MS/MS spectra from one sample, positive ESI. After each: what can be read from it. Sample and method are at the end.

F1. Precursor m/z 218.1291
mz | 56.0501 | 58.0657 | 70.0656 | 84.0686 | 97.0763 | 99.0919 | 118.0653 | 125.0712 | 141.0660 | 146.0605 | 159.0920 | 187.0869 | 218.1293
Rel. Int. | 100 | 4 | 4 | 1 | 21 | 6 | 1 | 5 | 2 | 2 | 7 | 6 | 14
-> Neutral formula C12H15N3O ([M+H]+); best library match Noramidopyrine, SMILES CNc1c(C)n(C)n(-c2ccccc2)c1=O. Class: Organoheterocyclic compounds > Azoles. Eluted at 394 s.
Peaks: 218.1293: C12H16N3O+ precursor | 159.0920: C10H11N2+ loss of C2H5NO | 97.0763: C5H9N2+ loss of C7H7NO | 70.0656: C4H8N+ loss of C8H8N2O | 58.0657: C3H8N+ loss of C9H8N2O | 56.0501: C3H6N+ loss of C9H10N2O

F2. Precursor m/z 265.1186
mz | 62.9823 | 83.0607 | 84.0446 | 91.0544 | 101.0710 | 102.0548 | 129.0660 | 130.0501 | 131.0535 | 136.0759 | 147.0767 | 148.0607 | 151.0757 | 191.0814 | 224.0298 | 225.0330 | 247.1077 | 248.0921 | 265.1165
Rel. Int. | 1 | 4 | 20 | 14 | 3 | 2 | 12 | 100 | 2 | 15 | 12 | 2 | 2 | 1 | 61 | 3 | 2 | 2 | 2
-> [M+H]+ of Phenylacetylglutamine (C13H16N2O4); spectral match. NC(=O)CCC(NC(=O)Cc1ccccc1)C(=O)O. Class: Organic acids and derivatives / Carboxylic acids and derivatives. Eluted at 370 s.
Peaks: 265.1165: C13H17N2O4+ precursor | 248.0921: C13H14NO4+ loss of NH3 | 247.1077: C13H15N2O3+ loss of H2O | 147.0767: C5H11N2O3+ loss of C8H6O | 136.0759: C8H10NO+ loss of C5H7NO3 | 130.0501: C5H8NO3+ loss of C8H9NO | 129.0660: C5H9N2O2+ loss of C8H8O2 | 102.0548: C4H8NO2+ loss of C9H9NO2 | 101.0710: C4H9N2O+ loss of C9H8O3 | 91.0544: C7H7+ benzyl/tropylium | 84.0446: C4H6NO+ loss of C9H11NO3 | 83.0607: C4H7N2+ loss of C9H10O4

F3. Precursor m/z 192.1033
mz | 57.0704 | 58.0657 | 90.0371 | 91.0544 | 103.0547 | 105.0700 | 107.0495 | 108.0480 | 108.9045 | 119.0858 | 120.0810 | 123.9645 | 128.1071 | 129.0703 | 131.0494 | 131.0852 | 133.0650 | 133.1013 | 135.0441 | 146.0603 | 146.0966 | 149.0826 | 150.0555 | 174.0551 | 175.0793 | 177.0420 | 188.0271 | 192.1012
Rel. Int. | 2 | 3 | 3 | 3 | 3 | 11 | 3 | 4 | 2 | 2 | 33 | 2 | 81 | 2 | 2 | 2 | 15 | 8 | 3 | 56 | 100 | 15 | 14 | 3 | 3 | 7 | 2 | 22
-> Composition C11H14NO2+; not identified further. (p = 1.00). Eluted at 369 s.
Peaks: 192.1012: C11H14NO2+ precursor | 150.0555: C8H8NO2+ loss of C3H6 | 146.0966: C10H12N+ loss of CH2O2 | 146.0603: C9H8NO+ loss of C2H6O | 133.1013: C10H13+ loss of CHNO2 | 133.0650: C9H9O+ loss of C2H5NO | 120.0810: C8H10N+ loss of C3H4O2 | 105.0700: C8H9+ loss of C3H5NO2

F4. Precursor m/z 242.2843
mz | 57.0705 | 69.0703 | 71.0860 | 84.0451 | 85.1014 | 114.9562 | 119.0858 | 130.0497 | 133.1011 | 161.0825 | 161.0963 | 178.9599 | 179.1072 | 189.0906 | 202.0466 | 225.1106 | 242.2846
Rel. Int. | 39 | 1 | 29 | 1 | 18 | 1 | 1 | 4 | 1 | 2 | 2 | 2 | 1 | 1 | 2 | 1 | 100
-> Composition C16H36N+; not identified further. Class: Organonitrogen compounds. Possibly formed in the source. (p = 1.00). Eluted at 365 s.
Peaks: 242.2846: C16H36N+ precursor | 85.1014: C6H13+ loss of C10H23N | 71.0860: C5H11+ loss of C11H25N | 57.0705: C4H9+ loss of C12H27N

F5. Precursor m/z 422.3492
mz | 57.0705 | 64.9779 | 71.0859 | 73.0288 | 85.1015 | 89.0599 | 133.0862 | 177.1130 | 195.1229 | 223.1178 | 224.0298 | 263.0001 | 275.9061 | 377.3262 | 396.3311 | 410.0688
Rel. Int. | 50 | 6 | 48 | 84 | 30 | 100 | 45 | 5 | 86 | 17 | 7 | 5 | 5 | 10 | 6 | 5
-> Likely formula C22H44O6 ([M+NH4]+, ion C22H48NO6+). Class: Carboxylic acids and derivatives. (p = 0.94). Eluted at 376 s.
Peaks: 377.3262: C21H45O5+ loss of CH3NO | 223.1178: C9H19O6+ loss of C13H29N | 195.1229: C8H19O5+ | 85.1015: C6H13+ | 73.0288: C3H5O2+ | 71.0859: C5H11+ | 57.0705: C4H9+
Candidates for C22H44O6 [M+NH4]+, with the chance of each: CCCCCCCCCCCCCOCCOCCOCCOCCOC=O (in silico) (20%) | not listed (80%)

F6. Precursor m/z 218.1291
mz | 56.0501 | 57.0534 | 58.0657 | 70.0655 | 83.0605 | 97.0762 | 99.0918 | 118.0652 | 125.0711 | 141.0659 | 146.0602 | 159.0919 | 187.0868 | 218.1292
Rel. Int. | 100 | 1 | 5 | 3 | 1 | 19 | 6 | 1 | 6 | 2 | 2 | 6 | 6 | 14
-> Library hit: Noramidopyrine; C12H15N3O; [M+H]+; CNc1c(C)n(C)n(-c2ccccc2)c1=O. Class: Organoheterocyclic compounds / Azoles. Eluted at 350 s.
Peaks: 218.1292: C12H16N3O+ precursor | 159.0919: C10H11N2+ loss of C2H5NO | 97.0762: C5H9N2+ loss of C7H7NO | 83.0605: C4H7N2+ loss of C8H9NO | 70.0655: C4H8N+ loss of C8H8N2O | 58.0657: C3H8N+ loss of C9H8N2O | 56.0501: C3H6N+ loss of C9H10N2O

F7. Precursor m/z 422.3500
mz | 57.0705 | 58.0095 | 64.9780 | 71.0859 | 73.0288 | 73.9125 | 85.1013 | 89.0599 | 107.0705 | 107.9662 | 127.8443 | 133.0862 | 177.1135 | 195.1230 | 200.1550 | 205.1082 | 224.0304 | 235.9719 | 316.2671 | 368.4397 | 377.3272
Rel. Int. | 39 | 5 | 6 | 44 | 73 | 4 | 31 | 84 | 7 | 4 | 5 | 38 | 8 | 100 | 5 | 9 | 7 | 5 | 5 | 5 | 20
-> Likely formula C22H44O6 ([M+NH4]+, ion C22H48NO6+). Class: Carboxylic acids and derivatives. (p = 0.93). Eluted at 387 s.
Peaks: 377.3272: C21H45O5+ loss of CH3NO | 205.1082: C9H17O5+ | 195.1230: C8H19O5+ | 107.0705: C4H11O3+ | 85.1013: C6H13+ | 73.0288: C3H5O2+ | 71.0859: C5H11+ | 57.0705: C4H9+
Candidates for C22H44O6 [M+NH4]+, with the chance of each: CCCCCCCCCCCCCOCCOCCOCCOCCOC=O (in silico) (20%) | not listed (80%)

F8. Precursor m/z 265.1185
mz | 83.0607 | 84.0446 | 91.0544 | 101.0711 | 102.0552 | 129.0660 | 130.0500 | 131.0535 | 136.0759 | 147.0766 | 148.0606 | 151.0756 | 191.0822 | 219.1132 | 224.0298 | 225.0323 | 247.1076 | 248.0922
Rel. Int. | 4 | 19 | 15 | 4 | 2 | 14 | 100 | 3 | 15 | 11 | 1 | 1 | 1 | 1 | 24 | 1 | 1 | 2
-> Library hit: Phenylacetylglutamine; C13H16N2O4; [M+H]+; NC(=O)CCC(NC(=O)Cc1ccccc1)C(=O)O. Isomers are not excluded. Belongs to Organic acids and derivatives > Carboxylic acids and derivatives. Eluted at 359 s.
Peaks: 248.0922: C13H14NO4+ loss of NH3 | 247.1076: C13H15N2O3+ loss of H2O | 219.1132: C12H15N2O2+ loss of CH2O2 | 147.0766: C5H11N2O3+ loss of C8H6O | 136.0759: C8H10NO+ loss of C5H7NO3 | 130.0500: C5H8NO3+ loss of C8H9NO | 129.0660: C5H9N2O2+ loss of C8H8O2 | 102.0552: C4H8NO2+ loss of C9H9NO2 | 101.0711: C4H9N2O+ loss of C9H8O3 | 91.0544: C7H7+ benzyl/tropylium | 84.0446: C4H6NO+ loss of C9H11NO3 | 83.0607: C4H7N2+ loss of C9H10O4

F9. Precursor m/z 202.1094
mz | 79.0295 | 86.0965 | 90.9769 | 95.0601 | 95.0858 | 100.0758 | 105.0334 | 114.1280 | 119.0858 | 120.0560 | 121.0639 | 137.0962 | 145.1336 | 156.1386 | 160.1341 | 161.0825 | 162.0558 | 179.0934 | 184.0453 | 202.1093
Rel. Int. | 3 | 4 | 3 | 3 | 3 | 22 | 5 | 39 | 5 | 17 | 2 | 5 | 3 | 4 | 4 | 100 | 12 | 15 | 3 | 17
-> Composition C10H12N5+; not identified further. (p = 1.00). Eluted at 401 s.
Peaks: 202.1093: C10H12N5+ precursor | 161.0825: C8H9N4+ loss of C2H3N | 120.0560: C6H6N3+ loss of C4H6N2

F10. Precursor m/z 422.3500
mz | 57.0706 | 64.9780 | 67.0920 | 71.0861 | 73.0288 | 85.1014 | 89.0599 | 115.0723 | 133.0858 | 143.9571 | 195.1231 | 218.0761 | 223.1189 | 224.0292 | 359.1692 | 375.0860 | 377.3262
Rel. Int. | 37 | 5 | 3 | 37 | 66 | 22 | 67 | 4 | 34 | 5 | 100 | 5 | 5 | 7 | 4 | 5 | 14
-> Likely formula C22H44O6 ([M+NH4]+, ion C22H48NO6+). Class: Carboxylic acids and derivatives. (p = 0.93). Eluted at 398 s.
Peaks: 377.3262: C21H45O5+ loss of CH3NO | 223.1189: C9H19O6+ loss of C13H29N | 195.1231: C8H19O5+ | 85.1014: C6H13+ | 73.0288: C3H5O2+ | 71.0861: C5H11+ | 57.0706: C4H9+
Candidates for C22H44O6 [M+NH4]+, with the chance of each: CCCCCCCCCCCCCOCCOCCOCCOCCOC=O (in silico) (20%) | not listed (80%)

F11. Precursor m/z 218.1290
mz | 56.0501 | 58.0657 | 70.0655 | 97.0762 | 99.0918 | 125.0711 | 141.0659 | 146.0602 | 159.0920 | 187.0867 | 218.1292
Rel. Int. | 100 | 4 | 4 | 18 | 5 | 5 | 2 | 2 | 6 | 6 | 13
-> [M+H]+, C12H15N3O, CNc1c(C)n(C)n(-c2ccccc2)c1=O, Noramidopyrine [level 2]. (Azoles). Eluted at 361 s.
Peaks: 218.1292: C12H16N3O+ precursor | 159.0920: C10H11N2+ loss of C2H5NO | 97.0762: C5H9N2+ loss of C7H7NO | 70.0655: C4H8N+ loss of C8H8N2O | 58.0657: C3H8N+ loss of C9H8N2O | 56.0501: C3H6N+ loss of C9H10N2O

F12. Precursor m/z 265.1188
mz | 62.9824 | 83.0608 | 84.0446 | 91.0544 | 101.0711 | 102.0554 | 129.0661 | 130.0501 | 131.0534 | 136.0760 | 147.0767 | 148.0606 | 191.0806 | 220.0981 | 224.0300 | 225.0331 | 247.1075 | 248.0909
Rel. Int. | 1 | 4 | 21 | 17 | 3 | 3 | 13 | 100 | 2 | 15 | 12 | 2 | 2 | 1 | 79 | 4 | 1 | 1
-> [M+H]+ of C13H16N2O4: Phenylacetylglutamine, NC(=O)CCC(NC(=O)Cc1ccccc1)C(=O)O. Class: Carboxylic acids and derivatives. (p = 1.00). Eluted at 392 s.
Peaks: 147.0767: C5H11N2O3+ loss of C8H6O | 136.0760: C8H10NO+ loss of C5H7NO3 | 130.0501: C5H8NO3+ loss of C8H9NO | 129.0661: C5H9N2O2+ loss of C8H8O2 | 91.0544: C7H7+ benzyl/tropylium | 84.0446: C4H6NO+ loss of C9H11NO3 | 83.0608: C4H7N2+ loss of C9H10O4
Candidates for C13H16N2O4 [M+H]+, with the chance of each: Phenylacetylglutamine, NC(=O)CCC(NC(=O)Cc1ccccc1)C(=O)O (100%) | not listed (0%)

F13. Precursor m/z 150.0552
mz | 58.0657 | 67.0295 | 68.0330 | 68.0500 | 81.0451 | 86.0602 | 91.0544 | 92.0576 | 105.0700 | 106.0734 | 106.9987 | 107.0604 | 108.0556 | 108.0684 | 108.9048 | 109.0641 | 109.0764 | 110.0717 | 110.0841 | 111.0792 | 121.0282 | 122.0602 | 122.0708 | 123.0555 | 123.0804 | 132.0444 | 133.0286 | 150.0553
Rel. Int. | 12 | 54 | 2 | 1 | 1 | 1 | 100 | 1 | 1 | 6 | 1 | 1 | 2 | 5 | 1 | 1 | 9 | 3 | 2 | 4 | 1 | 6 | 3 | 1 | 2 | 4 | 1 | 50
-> Composition C8H8NO2+; not identified further. (p = 0.96). Eluted at 390 s.
Peaks: 150.0553: C8H8NO2+ precursor | 122.0602: C7H8NO+ loss of CO | 91.0544: C7H7+ loss of CHNO2

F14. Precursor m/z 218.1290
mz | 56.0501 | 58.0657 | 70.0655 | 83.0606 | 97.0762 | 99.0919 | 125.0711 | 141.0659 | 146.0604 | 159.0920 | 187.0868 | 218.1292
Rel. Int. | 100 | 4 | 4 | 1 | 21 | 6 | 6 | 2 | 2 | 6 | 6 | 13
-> C12H15N3O, seen as [M+H]+. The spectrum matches Noramidopyrine, CNc1c(C)n(C)n(-c2ccccc2)c1=O (MSI level 2). (Organoheterocyclic compounds > Azoles). Eluted at 372 s.
Peaks: 218.1292: C12H16N3O+ precursor | 159.0920: C10H11N2+ loss of C2H5NO | 97.0762: C5H9N2+ loss of C7H7NO | 83.0606: C4H7N2+ loss of C8H9NO | 70.0655: C4H8N+ loss of C8H8N2O | 58.0657: C3H8N+ loss of C9H8N2O | 56.0501: C3H6N+ loss of C9H10N2O

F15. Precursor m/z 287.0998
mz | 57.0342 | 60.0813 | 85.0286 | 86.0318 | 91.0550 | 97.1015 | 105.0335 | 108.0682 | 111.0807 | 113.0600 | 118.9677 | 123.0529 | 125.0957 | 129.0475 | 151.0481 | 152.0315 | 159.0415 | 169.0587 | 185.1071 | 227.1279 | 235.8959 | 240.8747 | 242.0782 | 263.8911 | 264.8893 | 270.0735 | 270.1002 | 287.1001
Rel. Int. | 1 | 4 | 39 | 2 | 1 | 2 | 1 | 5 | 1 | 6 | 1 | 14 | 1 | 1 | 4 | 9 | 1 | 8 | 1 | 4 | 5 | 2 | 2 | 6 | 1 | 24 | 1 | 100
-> [M+Na]+ of C13H16N2O4: Phenylacetylglutamine, NC(=O)CCC(NC(=O)Cc1ccccc1)C(=O)O. Class: Carboxylic acids and derivatives. (p = 0.94). Eluted at 356 s.
Peaks: 287.1001: C13H16N2NaO4+ precursor | 270.0735: C13H13NNaO4+ loss of NH3 | 242.0782: C12H13NNaO3+ loss of CH3NO | 169.0587: C5H10N2NaO3+ loss of C8H6O | 152.0315: C5H7NNaO3+ loss of C8H9NO | 151.0481: C5H8N2NaO2+ loss of C8H8O2 | 123.0529: C4H8N2NaO+ loss of C9H8O3 | 113.0600: C6H9O2+ loss of C7H7N2NaO2 | 108.0682: C6H8N2+• | 97.1015: C7H13+ loss of C6H3N2NaO4 | 85.0286: C4H5O2+ | 60.0813: C3H10N+
Candidates for C13H16N2O4 [M+Na]+, with the chance of each: Phenylacetylglutamine, NC(=O)CCC(NC(=O)Cc1ccccc1)C(=O)O (94%) | not listed (6%)

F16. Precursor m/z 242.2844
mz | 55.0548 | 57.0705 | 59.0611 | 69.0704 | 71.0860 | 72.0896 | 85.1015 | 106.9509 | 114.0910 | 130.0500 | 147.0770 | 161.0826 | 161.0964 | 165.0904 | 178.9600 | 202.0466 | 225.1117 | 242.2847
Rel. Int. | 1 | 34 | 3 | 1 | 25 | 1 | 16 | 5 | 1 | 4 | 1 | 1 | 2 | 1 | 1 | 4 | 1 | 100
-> Composition C16H36N+; not identified further. Class: Organonitrogen compounds. (p = 1.00). Eluted at 393 s.
Peaks: 242.2847: C16H36N+ precursor | 85.1015: C6H13+ loss of C10H23N | 71.0860: C5H11+ loss of C11H25N | 57.0705: C4H9+ loss of C12H27N

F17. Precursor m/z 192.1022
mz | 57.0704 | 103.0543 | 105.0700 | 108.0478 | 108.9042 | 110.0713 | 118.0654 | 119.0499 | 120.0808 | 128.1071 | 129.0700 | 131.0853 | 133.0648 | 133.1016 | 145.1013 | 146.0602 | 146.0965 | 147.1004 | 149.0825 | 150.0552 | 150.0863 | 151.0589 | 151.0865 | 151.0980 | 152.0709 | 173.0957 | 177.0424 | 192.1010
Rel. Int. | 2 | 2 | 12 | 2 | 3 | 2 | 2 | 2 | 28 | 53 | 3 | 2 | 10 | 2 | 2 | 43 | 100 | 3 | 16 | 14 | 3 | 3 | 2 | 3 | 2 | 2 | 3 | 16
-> Composition C11H14NO2+; not identified further. (p = 1.00). Eluted at 387 s.
Peaks: 192.1010: C11H14NO2+ precursor | 150.0552: C8H8NO2+ loss of C3H6 | 146.0965: C10H12N+ loss of CH2O2 | 146.0602: C9H8NO+ loss of C2H6O | 133.0648: C9H9O+ loss of C2H5NO | 120.0808: C8H10N+ loss of C3H4O2 | 105.0700: C8H9+ loss of C3H5NO2

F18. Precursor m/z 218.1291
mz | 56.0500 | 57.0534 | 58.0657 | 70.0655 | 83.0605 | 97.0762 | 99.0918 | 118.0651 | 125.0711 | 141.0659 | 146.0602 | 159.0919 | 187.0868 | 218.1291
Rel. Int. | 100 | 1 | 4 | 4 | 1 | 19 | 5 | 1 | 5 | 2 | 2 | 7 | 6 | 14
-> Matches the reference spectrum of Noramidopyrine. Formula C12H15N3O, ion [M+H]+, structure CNc1c(C)n(C)n(-c2ccccc2)c1=O. Belongs to Organoheterocyclic compounds / Azoles. Eluted at 383 s.
Peaks: 218.1291: C12H16N3O+ precursor | 159.0919: C10H11N2+ loss of C2H5NO | 97.0762: C5H9N2+ loss of C7H7NO | 83.0605: C4H7N2+ loss of C8H9NO | 70.0655: C4H8N+ loss of C8H8N2O | 58.0657: C3H8N+ loss of C9H8N2O | 56.0500: C3H6N+ loss of C9H10N2O

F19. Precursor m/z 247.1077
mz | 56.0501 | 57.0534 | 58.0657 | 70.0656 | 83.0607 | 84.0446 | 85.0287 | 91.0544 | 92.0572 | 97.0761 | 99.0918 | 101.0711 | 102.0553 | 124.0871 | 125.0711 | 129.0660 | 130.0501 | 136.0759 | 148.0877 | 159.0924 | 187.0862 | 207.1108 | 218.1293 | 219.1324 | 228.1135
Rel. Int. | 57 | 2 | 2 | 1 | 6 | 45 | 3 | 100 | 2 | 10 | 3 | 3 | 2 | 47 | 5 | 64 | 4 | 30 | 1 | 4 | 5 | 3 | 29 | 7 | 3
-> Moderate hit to Antineoplaston A10, c1ccc(CC(=O)NC2CCC(=O)NC2=O)cc1; C13H14N2O3 as [M+H]+. The formula is firmer than the structure. (Carboxylic acids and derivatives). Eluted at 354 s.
Peaks: 136.0759: C8H10NO+ loss of C5H5NO2 | 129.0660: C5H9N2O2+ loss of C8H6O | 101.0711: C4H9N2O+ loss of C9H6O2 | 91.0544: C7H7+ loss of C6H8N2O3 | 84.0446: C4H6NO+ loss of C9H9NO2 | 83.0607: C4H7N2+ loss of C9H8O3 | 56.0501: C3H6N+ loss of C10H9NO3

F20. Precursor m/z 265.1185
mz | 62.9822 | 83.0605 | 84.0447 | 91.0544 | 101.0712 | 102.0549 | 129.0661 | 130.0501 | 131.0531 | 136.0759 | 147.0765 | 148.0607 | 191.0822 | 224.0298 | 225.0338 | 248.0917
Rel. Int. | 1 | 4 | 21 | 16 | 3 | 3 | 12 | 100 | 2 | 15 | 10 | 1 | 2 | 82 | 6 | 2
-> [M+H]+ of C13H16N2O4: Phenylacetylglutamine, NC(=O)CCC(NC(=O)Cc1ccccc1)C(=O)O. Class: Carboxylic acids and derivatives. (p = 1.00). Eluted at 381 s.
Peaks: 147.0765: C5H11N2O3+ loss of C8H6O | 136.0759: C8H10NO+ loss of C5H7NO3 | 130.0501: C5H8NO3+ loss of C8H9NO | 129.0661: C5H9N2O2+ loss of C8H8O2 | 91.0544: C7H7+ benzyl/tropylium | 84.0447: C4H6NO+ loss of C9H11NO3 | 83.0605: C4H7N2+ loss of C9H10O4
Candidates for C13H16N2O4 [M+H]+, with the chance of each: Phenylacetylglutamine, NC(=O)CCC(NC(=O)Cc1ccccc1)C(=O)O (100%) | not listed (0%)

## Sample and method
Sample origin: Homo sapiens
Mass spectrometer: Q Exactive
Extract: methanol
Material: urine
Method: C18 positive ESI, Q Exactive
Clinical group: healthy
Study: Amerindians UrbanizationGradient
Keywords: feces, urine, skin, urban
Accession: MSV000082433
